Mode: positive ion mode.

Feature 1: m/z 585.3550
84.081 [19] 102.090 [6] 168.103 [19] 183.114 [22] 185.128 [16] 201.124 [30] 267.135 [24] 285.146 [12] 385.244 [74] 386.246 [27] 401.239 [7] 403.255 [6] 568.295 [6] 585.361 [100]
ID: Formula C27H48N6O8, ion [M+H]+. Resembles dehydroxynocardamine (O=C1CCC(=O)NCCCCCN(O)C(=O)CCC(=O)NCCCCCN(O)C(=O)CCC(=O)NCCCCCN1) but not peak for peak; possibly an isomer. (Phenylpropanoids and polyketides > Macrolactams). Observed at 686 s.
Assigned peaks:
  585.361 C27H49N6O8+ precursor
  403.255 C18H35N4O6+
  401.239 C18H33N4O6+
  385.244 C18H33N4O5+
  201.124 C9H17N2O3+
  185.128 C9H17N2O2+
  183.114 C9H15N2O2+
  168.103 C9H14NO2+
  84.081 C5H10N+

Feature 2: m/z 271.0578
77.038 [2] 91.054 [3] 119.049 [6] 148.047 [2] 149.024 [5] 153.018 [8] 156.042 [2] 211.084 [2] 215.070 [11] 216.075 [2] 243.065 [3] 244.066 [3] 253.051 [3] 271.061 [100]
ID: Formula C15H10O5, ion [M+H]+. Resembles Genistein (O=c1c(-c2ccc(O)cc2)coc2cc(O)cc(O)c12) but not peak for peak; possibly an isomer. Could also be Apigenin (O=c1cc(-c2ccc(O)cc2)oc2cc(O)cc(O)c12). Class: Phenylpropanoids and polyketides / Isoflavonoids. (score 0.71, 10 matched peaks). Observed at 1008 s.
Assigned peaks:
  271.061 C15H11O5+ precursor
  243.065 C14H11O4+ (CO lost)
  215.070 C13H11O3+ (C2O2 lost)
  153.018 C7H5O4+
  149.024 C8H5O3+
  119.049 C8H7O+
  91.054 C7H7+

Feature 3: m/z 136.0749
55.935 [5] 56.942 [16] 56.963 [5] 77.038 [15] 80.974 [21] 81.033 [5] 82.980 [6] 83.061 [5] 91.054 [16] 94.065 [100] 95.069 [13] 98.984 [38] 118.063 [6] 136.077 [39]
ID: Ion formula C8H10NO+; adduct and structure open. Observed at 707 s.
Assigned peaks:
  136.077 C8H10NO+ precursor
  94.065 C6H8N+ (C2H2O lost)
  91.054 C7H7+ (CH3NO lost)
  81.033 C5H5O+ (C3H5N lost)
  77.038 C6H5+ (C2H5NO lost)

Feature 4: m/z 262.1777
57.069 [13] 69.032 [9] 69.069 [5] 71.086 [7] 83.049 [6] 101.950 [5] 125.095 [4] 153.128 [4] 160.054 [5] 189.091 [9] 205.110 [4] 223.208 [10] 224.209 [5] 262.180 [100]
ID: Ion formula C16H24NO2+; adduct and structure open. Observed at 1112 s.
Assigned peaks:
  262.180 C16H24NO2+ precursor
  205.110 C12H15NO2+•
  189.091 C12H13O2+ (C4H11N lost)
  153.128 C10H17O+
  83.049 C5H7O+
  71.086 C5H11+
  69.069 C5H9+
  57.069 C4H9+

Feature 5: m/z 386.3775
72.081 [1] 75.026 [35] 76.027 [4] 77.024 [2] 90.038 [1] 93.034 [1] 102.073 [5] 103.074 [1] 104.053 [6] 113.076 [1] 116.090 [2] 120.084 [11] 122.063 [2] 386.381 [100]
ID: Not annotated. Observed at 1408 s.

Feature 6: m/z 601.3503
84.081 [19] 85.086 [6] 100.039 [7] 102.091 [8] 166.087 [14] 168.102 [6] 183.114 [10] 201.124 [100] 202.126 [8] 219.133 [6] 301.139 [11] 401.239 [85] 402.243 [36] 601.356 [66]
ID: [M+H]+, C27H48N6O9, O=C1CCC(=O)N(O)CCCCCNC(=O)CCC(=O)N(O)CCCCCNC(=O)CCC(=O)N(O)CCCCCN1, deferrioxamine E [level 2]. Class: Macrolactams. Observed at 709 s.
Assigned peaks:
  601.356 C27H49N6O9+ precursor
  401.239 C18H33N4O6+
  301.139 C13H21N2O6+
  219.133 C9H19N2O4+
  201.124 C9H17N2O3+
  168.102 C9H14NO2+
  166.087 C9H12NO2+
  102.091 C5H12NO+
  100.039 C4H6NO2+
  84.081 C5H10N+

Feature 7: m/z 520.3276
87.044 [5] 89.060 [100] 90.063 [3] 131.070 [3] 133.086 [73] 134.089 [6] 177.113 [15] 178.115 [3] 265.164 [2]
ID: [M+NH4]+ of undecaethylene glycol (C22H46O12); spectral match. O(CCOCCO)CCOCCOCCOCCOCCOCCOCCOCCOCCO. Compound class: Organic oxygen compounds > Organooxygen compounds. Observed at 694 s.
Assigned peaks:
  177.113 C8H17O4+ from *CCOCCOCCOCCO
  133.086 C6H13O3+ from *CCOCCOCCO
  131.070 C6H11O3+
  89.060 C4H9O2+ from *CCOCCO
  87.044 C4H7O2+

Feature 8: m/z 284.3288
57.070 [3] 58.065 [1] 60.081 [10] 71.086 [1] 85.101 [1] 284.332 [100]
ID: Ion C19H42N+, likely [M]+ of C19H42N; structure open. Class: Organonitrogen compounds. Observed at 1482 s.
Assigned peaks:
  284.332 C19H42N+ precursor
  85.101 C6H13+
  71.086 C5H11+
  60.081 C3H10N+
  58.065 C3H8N+
  57.070 C4H9+
Structure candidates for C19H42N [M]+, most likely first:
  cetrimonium, CCCCCCCCCCCCCCCC[N+](C)(C)C: 18%
  other: 82%

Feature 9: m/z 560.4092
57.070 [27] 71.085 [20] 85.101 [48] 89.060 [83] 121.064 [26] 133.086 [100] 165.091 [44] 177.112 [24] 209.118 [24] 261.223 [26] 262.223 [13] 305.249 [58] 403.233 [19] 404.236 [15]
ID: Ion C30H58NO8+, likely [M+NH4]+ of C30H54O8; structure open. Observed at 1669 s.
Assigned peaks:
  403.233 C20H35O8+
  305.249 C20H33O2+
  209.118 C12H17O3+
  165.091 C10H13O2+
  121.064 C8H9O+
  85.101 C6H13+
  71.085 C5H11+
  57.070 C4H9+

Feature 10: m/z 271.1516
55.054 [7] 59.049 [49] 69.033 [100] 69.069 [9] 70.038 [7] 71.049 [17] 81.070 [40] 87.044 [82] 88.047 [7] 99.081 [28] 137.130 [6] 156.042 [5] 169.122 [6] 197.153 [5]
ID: Ion formula C14H23O5+; adduct and structure open. Observed at 1064 s.
Assigned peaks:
  197.153 C12H21O2+ (C2H2O3 lost)
  169.122 C10H17O2+
  99.081 C6H11O+
  87.044 C4H7O2+
  81.070 C6H9+
  71.049 C4H7O+
  69.069 C5H9+
  69.033 C4H5O+
  59.049 C3H7O+
  55.054 C4H7+

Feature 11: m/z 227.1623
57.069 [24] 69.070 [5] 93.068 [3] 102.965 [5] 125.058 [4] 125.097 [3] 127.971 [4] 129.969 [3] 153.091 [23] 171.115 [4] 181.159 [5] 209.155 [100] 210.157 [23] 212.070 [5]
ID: Ion C13H23O3+, likely [M+H]+ of C13H22O3; structure open. Observed at 1054 s.
Assigned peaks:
  209.155 C13H21O2+ (H2O lost)
  181.159 C12H21O+ (CH2O2 lost)
  153.091 C9H13O2+ (C4H10O lost)
  69.070 C5H9+
  57.069 C4H9+

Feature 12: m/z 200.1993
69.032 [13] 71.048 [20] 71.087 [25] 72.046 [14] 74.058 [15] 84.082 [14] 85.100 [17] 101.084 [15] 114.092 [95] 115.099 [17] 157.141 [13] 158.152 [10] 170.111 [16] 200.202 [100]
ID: Ion C12H26NO+, likely [M+H]+ of C12H25NO; structure open. Observed at 1396 s.
Assigned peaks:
  200.202 C12H26NO+ precursor
  114.092 C6H12NO+ (C6H14 lost)
  71.087 C5H11+
  71.048 C4H7O+
Structure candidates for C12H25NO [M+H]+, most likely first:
  Dodecanamide, CCCCCCCCCCCC(N)=O: 24%
  N,N-Dimethyldecanamide, CCCCCCCCCC(=O)N(C)C: 5%
  other: 71%

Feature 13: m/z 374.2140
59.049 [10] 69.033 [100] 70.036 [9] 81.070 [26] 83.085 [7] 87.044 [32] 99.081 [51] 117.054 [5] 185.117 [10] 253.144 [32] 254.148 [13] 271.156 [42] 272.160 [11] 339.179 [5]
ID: Ion formula C18H32NO7+; adduct and structure open. Class: Carboxylic acids and derivatives. Observed at 1371 s.
Assigned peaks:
  339.179 C18H27O6+ (H2O + NH3 lost)
  271.156 C17H21NO2+•
  253.144 C14H21O4+
  185.117 C10H17O3+
  117.054 C5H9O3+
  99.081 C6H11O+
  87.044 C4H7O2+
  83.085 C6H11+
  81.070 C6H9+
  69.033 C4H5O+
  59.049 C3H7O+

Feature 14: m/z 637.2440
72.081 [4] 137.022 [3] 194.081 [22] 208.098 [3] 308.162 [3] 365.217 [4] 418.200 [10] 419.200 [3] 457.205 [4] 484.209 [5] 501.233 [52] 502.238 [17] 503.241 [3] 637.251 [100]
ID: Ion C32H37N4O10+, likely [M+H]+ of C32H36N4O10; structure open. Class: Benzene and substituted derivatives. Observed at 1151 s.
Assigned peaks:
  637.251 C32H37N4O10+ precursor
  501.233 C25H33N4O7+
  484.209 C25H30N3O7+
  419.200 C30H27O2+
  194.081 C10H12NO3+
  72.081 C4H10N+
Structure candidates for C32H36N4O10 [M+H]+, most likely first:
  Agrobactin, CC1OC(c2cccc(O)c2O)=NC1C(=O)N(CCCCNC(=O)c1cccc(O)c1O)CCCNC(=O)c1cccc(O)c1O: 50%
  other: 50%

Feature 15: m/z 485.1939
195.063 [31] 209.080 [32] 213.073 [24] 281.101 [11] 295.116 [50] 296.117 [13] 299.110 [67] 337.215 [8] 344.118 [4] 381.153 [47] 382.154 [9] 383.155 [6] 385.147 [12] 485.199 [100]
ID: Ion C21H34NaO11+, likely [M+Na]+ of C21H34O11; structure open. Class: Carboxylic acids and derivatives. Observed at 1186 s.
Assigned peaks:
  485.199 C21H34NaO11+ precursor
  385.147 C16H26NaO9+
  299.110 C12H20NaO7+
  295.116 C13H20NaO6+
  213.073 C8H14NaO5+
  209.080 C11H13O4+
  195.063 C8H12NaO4+
Structure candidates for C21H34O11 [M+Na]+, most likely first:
  COC(=O)CC(C)OC(=O)CC(C)OC(=O)CC(C)OC(=O)CC(C)OC(=O)CC(C)O (in silico): 23%
  other: 77%

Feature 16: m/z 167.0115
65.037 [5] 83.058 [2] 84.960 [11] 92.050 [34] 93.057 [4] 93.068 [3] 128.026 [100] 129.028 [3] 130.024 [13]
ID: Unknown. Observed at 1120 s.

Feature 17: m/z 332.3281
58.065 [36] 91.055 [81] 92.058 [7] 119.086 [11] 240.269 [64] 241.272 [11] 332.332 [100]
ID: Ion formula C23H42N+; adduct and structure open. Class: Benzene and substituted derivatives. Observed at 1464 s.
Assigned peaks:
  332.332 C23H42N+ precursor
  240.269 C16H34N+ (C7H8 lost)
  119.086 C9H11+
  91.055 C7H7+
  58.065 C3H8N+

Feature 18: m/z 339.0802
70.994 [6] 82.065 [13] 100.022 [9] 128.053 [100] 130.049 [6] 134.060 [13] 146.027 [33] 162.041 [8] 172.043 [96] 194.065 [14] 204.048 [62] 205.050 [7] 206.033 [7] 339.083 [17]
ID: Ion C15H19N2O3S2+, likely [M+H]+ of C15H18N2O3S2; structure open. Observed at 854 s.
Assigned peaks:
  339.083 C15H19N2O3S2+ precursor
  204.048 C11H10NOS+
  172.043 C7H10NO2S+
  162.041 C6H12NS2+
  146.027 C5H8NO2S+
  134.060 C8H8NO+
  128.053 C6H10NS+
  100.022 C4H6NS+
  82.065 C5H8N+

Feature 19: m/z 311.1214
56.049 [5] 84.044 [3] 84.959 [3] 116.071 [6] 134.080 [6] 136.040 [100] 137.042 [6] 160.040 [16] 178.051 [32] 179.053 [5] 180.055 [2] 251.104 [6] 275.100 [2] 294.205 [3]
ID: Ion C14H19N2O6+, likely [M+H]+ of C14H18N2O6; structure open. Observed at 796 s.
Assigned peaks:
  251.104 C12H15N2O4+ (C2H4O2 lost)
  178.051 C9H8NO3+
  160.040 C9H6NO2+
  136.040 C7H6NO2+
  134.080 C5H12NO3+
  116.071 C5H10NO2+
  56.049 C3H6N+
Structure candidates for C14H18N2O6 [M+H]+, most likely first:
  COC(=O)C(NC(=O)c1cccc(NC(C)=O)c1O)C(C)O (in silico): 14%
  other: 86%

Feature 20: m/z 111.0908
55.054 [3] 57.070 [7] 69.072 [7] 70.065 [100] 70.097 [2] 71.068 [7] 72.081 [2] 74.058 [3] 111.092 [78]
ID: Ion formula C6H11N2+; adduct and structure open. Observed at 1424 s.
Assigned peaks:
  111.092 C6H11N2+ precursor
  70.065 C4H8N+ (C2H3N lost)
  57.070 C4H9+ (C2H2N2 lost)

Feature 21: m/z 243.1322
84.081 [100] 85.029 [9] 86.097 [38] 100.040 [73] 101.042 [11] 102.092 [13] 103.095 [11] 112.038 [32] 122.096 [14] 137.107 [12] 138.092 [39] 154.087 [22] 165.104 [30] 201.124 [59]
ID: Ion C11H19N2O4+, likely [M+H]+ of C11H18N2O4; structure open. Class: Carboxylic acids and derivatives. Observed at 651 s.
Assigned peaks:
  201.124 C9H17N2O3+ (C2H2O lost)
  154.087 C8H12NO2+ (C3H7NO2 lost)
  138.092 C8H12NO+
  137.107 C8H13N2+
  122.096 C8H12N+
  112.038 C5H6NO2+
  102.092 C5H12NO+
  100.040 C4H6NO2+
  86.097 C5H12N+
  85.029 C4H5O2+
  84.081 C5H10N+
Structure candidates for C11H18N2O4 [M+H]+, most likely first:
  UNII-73HDP58ZFK, CC(=O)N(O)CCCCCN1C(=O)CCC1=O: 15%
  other: 85%

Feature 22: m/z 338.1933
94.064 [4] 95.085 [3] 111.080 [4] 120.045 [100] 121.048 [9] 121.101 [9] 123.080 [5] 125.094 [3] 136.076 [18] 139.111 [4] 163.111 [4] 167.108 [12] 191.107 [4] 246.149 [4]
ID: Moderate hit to 9-(4-Aminophenyl)-3,7-dihydroxy-2,4,6-trimethyl-9-oxo-nonanoic acid, CC(CC(C)C(O)C(C)C(=O)O)C(O)CC(=O)c1ccc(N)cc1; C18H27NO5 as [M+H]+. The formula is firmer than the structure. (Organic oxygen compounds > Organooxygen compounds). Observed at 847 s.
Assigned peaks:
  246.149 C15H20NO2+ (C3H8O3 lost)
  191.107 C12H15O2+
  167.108 C10H15O2+
  163.111 C11H15O+
  139.111 C9H15O+
  136.076 C8H10NO+
  123.080 C8H11O+
  121.101 C9H13+
  120.045 C7H6NO+
  111.080 C7H11O+
  95.085 C7H11+
  94.064 C6H8N+

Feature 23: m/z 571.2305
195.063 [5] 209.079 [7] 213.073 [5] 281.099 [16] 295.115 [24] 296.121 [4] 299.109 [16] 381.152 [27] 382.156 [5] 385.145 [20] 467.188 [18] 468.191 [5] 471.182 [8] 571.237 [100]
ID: Ion C25H40NaO13+, likely [M+Na]+ of C25H40O13; structure open. Class: Carboxylic acids and derivatives. Observed at 1258 s.
Assigned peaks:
  571.237 C25H40NaO13+ precursor
  471.182 C20H32NaO11+
  467.188 C21H32NaO10+
  385.145 C16H26NaO9+
  381.152 C17H26NaO8+
  299.109 C12H20NaO7+
  295.115 C13H20NaO6+
  281.099 C12H18NaO6+
  213.073 C8H14NaO5+
  209.079 C9H14NaO4+
  195.063 C8H12NaO4+
Structure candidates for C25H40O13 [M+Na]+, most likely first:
  COC(=O)CC(C)OC(=O)CC(C)OC(=O)CC(C)OC(=O)CC(C)OC(=O)CC(C)OC(=O)CC(C)O (in silico): 18%
  CCC(O)C(=O)OC(CC)C(=O)OC(CC)C(=O)OC(CC)C(=O)OC(CC)C(=O)OC(CC)C(=O)OC: 4%
  other: 78%

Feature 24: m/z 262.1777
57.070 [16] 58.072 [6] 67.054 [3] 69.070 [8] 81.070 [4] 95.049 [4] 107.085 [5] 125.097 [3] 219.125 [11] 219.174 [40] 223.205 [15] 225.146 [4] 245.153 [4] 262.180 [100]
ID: Ion formula C16H24NO2+; adduct and structure open. Observed at 1024 s.
Assigned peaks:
  262.180 C16H24NO2+ precursor
  245.153 C16H21O2+ (NH3 lost)
  219.174 C15H23O+ (HNCO lost)
  219.125 C13H17NO2+•
  125.097 C8H13O+
  107.085 C8H11+
  95.049 C6H7O+
  81.070 C6H9+
  69.070 C5H9+
  67.054 C5H7+
  57.070 C4H9+

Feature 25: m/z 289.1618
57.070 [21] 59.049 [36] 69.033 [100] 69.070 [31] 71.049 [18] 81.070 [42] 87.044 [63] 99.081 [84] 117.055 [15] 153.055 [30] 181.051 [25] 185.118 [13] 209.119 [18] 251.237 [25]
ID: Ion C14H25O6+, likely [M+H]+ of C14H24O6; structure open. Observed at 1064 s.
Assigned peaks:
  185.118 C10H17O3+
  153.055 C8H9O3+
  117.055 C5H9O3+
  99.081 C6H11O+
  87.044 C4H7O2+
  81.070 C6H9+
  71.049 C4H7O+
  69.070 C5H9+
  69.033 C4H5O+
  59.049 C3H7O+
  57.070 C4H9+

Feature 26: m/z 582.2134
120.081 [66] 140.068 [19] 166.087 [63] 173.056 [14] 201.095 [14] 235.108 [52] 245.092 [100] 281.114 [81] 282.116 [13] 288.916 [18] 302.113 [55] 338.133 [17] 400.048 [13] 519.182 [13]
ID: Ion C28H32N5O9+, likely [M+H]+ of C28H31N5O9; structure open. Observed at 814 s.
Assigned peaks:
  302.113 C15H16N3O4+
  281.114 C13H17N2O5+
  245.092 C13H13N2O3+
  235.108 C12H15N2O3+
  173.056 C6H9N2O4+
  166.087 C9H12NO2+
  140.068 C5H8N4O+•
  120.081 C8H10N+

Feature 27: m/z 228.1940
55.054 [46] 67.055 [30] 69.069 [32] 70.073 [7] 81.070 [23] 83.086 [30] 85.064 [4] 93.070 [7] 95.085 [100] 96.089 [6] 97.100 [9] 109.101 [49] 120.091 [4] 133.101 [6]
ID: Ion formula C13H26NO2+; adduct and structure open. Observed at 1143 s.
Assigned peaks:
  133.101 C10H13+ (C3H13NO2 lost)
  109.101 C8H13+
  95.085 C7H11+
  93.070 C7H9+
  85.064 C5H9O+
  83.086 C6H11+
  81.070 C6H9+
  69.069 C5H9+
  67.055 C5H7+
  55.054 C4H7+

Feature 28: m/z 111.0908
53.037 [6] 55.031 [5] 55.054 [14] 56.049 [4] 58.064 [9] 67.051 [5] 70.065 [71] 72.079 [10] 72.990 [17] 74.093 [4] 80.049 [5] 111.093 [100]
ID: Ion formula C6H11N2+; adduct and structure open. Observed at 1396 s.
Assigned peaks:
  111.093 C6H11N2+ precursor
  80.049 C5H6N+ (CH5N lost)
  70.065 C4H8N+ (C2H3N lost)
  58.064 C3H8N+ (C3H3N lost)
  56.049 C3H6N+ (C3H5N lost)
  55.054 C4H7+ (C2H4N2 lost)

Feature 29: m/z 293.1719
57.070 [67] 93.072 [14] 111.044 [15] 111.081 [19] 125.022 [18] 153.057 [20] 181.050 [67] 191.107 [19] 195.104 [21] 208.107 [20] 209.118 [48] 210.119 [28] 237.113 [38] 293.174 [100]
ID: Ion formula C17H25O4+; adduct and structure open. Observed at 1432 s.
Assigned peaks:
  293.174 C17H25O4+ precursor
  237.113 C13H17O4+ (C4H8 lost)
  209.118 C12H17O3+ (C5H8O lost)
  191.107 C12H15O2+
  181.050 C9H9O4+
  125.022 C6H5O3+
  111.081 C7H11O+
  111.044 C6H7O2+
  57.070 C4H9+

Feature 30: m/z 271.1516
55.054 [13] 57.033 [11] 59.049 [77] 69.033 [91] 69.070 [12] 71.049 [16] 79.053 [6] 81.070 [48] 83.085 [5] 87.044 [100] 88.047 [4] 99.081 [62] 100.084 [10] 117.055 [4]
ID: Ion formula C14H23O5+; adduct and structure open. Observed at 1370 s.
Assigned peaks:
  117.055 C5H9O3+
  99.081 C6H11O+
  87.044 C4H7O2+
  83.085 C6H11+
  81.070 C6H9+
  79.053 C6H7+
  71.049 C4H7O+
  69.070 C5H9+
  69.033 C4H5O+
  59.049 C3H7O+
  57.033 C3H5O+
  55.054 C4H7+
Structure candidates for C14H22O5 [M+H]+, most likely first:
  C=C(C)C(=O)OCC(CC)(CO)COC(=O)C(=C)C: 11%
  other: 89%

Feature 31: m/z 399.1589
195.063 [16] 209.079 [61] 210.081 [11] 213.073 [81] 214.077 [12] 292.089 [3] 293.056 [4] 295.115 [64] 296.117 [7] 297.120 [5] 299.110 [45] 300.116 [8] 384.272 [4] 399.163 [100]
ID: Ion C17H28NaO9+, likely [M+Na]+ of C17H28O9; structure open. Class: Carboxylic acids and derivatives. Observed at 1092 s.
Assigned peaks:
  399.163 C17H28NaO9+ precursor
  299.110 C12H20NaO7+
  295.115 C13H20NaO6+
  213.073 C8H14NaO5+
  209.079 C9H14NaO4+
  195.063 C8H12NaO4+
Structure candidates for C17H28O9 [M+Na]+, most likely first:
  COC(=O)CC(C)OC(=O)CC(C)OC(=O)CC(C)OC(=O)CC(C)O (in silico): 20%
  other: 80%

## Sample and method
Species: Streptomyces sp.
Extract: XAD resin adsorption
Material: culture broth
Strain: CBMAI 2043
Title: Endophytic Streptomyces sp. CBMAI 2043
